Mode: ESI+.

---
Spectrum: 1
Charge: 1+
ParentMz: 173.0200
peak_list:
  67.0548: 6
  81.0703: 5
  95.0857: 5
  98.9844: 100  # H4O4P+ (loss of C3H6O2)
  109.1012: 6
  114.0550: 12
  137.0594: 6
  155.0699: 4
Likely formula C3H9O6P ([M+H]+, ion C3H10O6P+). Estimated probability 0.92. Observed at 167 s.
Structure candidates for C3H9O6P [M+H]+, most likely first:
Glycerol 3-phosphate, O=P(O)(O)OCC(O)CO 0.35
Glycerol 2-phosphate, O=P(O)(O)OC(CO)CO 0.11
1,2-dihydroxypropyl dihydrogen phosphate, CC(O)C(O)OP(=O)(O)O 0.05
1,1-dihydroxypropan-2-yl dihydrogen phosphate, CC(OP(=O)(O)O)C(O)O 0.04
something else 0.45

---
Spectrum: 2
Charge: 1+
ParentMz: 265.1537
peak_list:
  55.0546: 1  # C4H7+
  72.0813: 25  # C4H10N+
  85.0289: 7  # C4H5O2+
  90.9478: 1
  97.0653: 1  # C6H9O+
  111.0439: 1  # C6H7O2+
  120.0807: 8  # C8H10N+
  122.0711: 4
  130.9788: 2
  137.0592: 2  # C8H9O2+
  166.0860: 4  # C9H12NO2+ (loss of C5H9NO)
  177.0896: 1
  207.0652: 1
  219.1487: 25  # C13H19N2O+ (loss of CH2O2)
  220.1514: 1
  265.1540: 100  # C14H21N2O3+ (precursor)
Likely formula C14H20N2O3 ([M+H]+, ion C14H21N2O3+). Class: Carboxylic acids and derivatives. Estimated probability 0.85. Observed at 170 s.
Structure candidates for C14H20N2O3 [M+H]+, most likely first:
Valylphenylalanine, CC(C)C(N)C(=O)NC(Cc1ccccc1)C(=O)O 0.10
CC(C)C(NC(=O)CNCc1ccccc1)C(=O)O 0.06
something else 0.84

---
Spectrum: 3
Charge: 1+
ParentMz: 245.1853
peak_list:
  60.0813: 6  # C3H10N+
  69.0706: 7  # C5H9+
  85.0288: 52  # C4H5O2+
  86.0968: 100  # C5H12N+
  97.0650: 4  # C6H9O+
  98.9844: 9
  111.0442: 4  # C6H7O2+
  127.0156: 9
  132.1019: 4  # C6H14NO2+
  187.0961: 11
  200.0905: 13
Composition C12H25N2O3+; not identified further. Estimated probability 0.99. Observed at 172 s.

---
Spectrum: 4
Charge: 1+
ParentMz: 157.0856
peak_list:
  68.9977: 22  # C3HO2+ (loss of C5H12O)
  69.0704: 54  # C5H9+ (loss of C3H4O3)
  71.0496: 18  # C4H7O+ (loss of C4H6O2)
  81.0703: 20  # C6H9+ (loss of C2H4O3)
  83.0495: 15  # C5H7O+ (loss of C3H6O2)
  83.0860: 28  # C6H11+ (loss of C2H2O3)
  93.0701: 45  # C7H9+ (loss of CH2O2 + H2O)
  95.0858: 24  # C7H11+ (loss of CH2O3)
  97.0287: 40  # C5H5O2+ (loss of C3H8O)
  97.0650: 48  # C6H9O+ (loss of C2H4O2)
  97.1012: 17
  111.0077: 25
  111.0441: 23  # C6H7O2+ (loss of C2H6O)
  111.0805: 100  # C7H11O+ (loss of CH2O2)
  111.1167: 14
  111.9682: 33
  121.1009: 25
  129.0909: 19  # C7H13O2+ (loss of CO)
  139.0020: 27
  139.0749: 51  # C8H11O2+ (loss of H2O)
  139.1114: 28
  157.0862: 17  # C8H13O3+ (precursor)
Composition C8H13O3+; not identified further. Estimated probability 0.98. Observed at 193 s.

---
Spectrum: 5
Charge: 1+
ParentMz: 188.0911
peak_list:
  67.0548: 32  # C5H7+
  79.0548: 16  # C6H7+
  81.0703: 43  # C6H9+
  84.0814: 16
  93.0702: 17  # C7H9+ (loss of CH5NO4)
  95.0860: 31  # C7H11+ (loss of CH3NO4)
  97.0653: 32  # C6H9O+ (loss of C2H5NO3)
  100.0759: 96
  107.0861: 43
  109.1015: 46
  111.0445: 41  # C6H7O2+ (loss of C2H7NO2)
  111.0807: 30  # C7H11O+ (loss of CH3NO3)
  113.9637: 93
  125.0961: 28
  129.0550: 17  # C6H9O3+ (loss of C2H5NO)
  135.0440: 67  # C8H7O2+ (loss of 2 H2O + NH3)
  141.9584: 28
  146.0596: 86
  153.0546: 100  # C8H9O3+ (loss of H2O + NH3)
  153.0912: 44
  153.1273: 31
  171.0645: 59  # C8H11O4+ (loss of NH3)
Composition C8H14NO4+; not identified further. Estimated probability 1.00. Observed at 231 s.

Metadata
The study covers: Bacteria, Fungi
Acquired on: Q Exactive Plus
Study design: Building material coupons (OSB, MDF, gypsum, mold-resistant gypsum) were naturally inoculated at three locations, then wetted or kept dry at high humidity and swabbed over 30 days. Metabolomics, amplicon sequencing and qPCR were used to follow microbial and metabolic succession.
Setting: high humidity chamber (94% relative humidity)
Material: building material coupon swab
Project: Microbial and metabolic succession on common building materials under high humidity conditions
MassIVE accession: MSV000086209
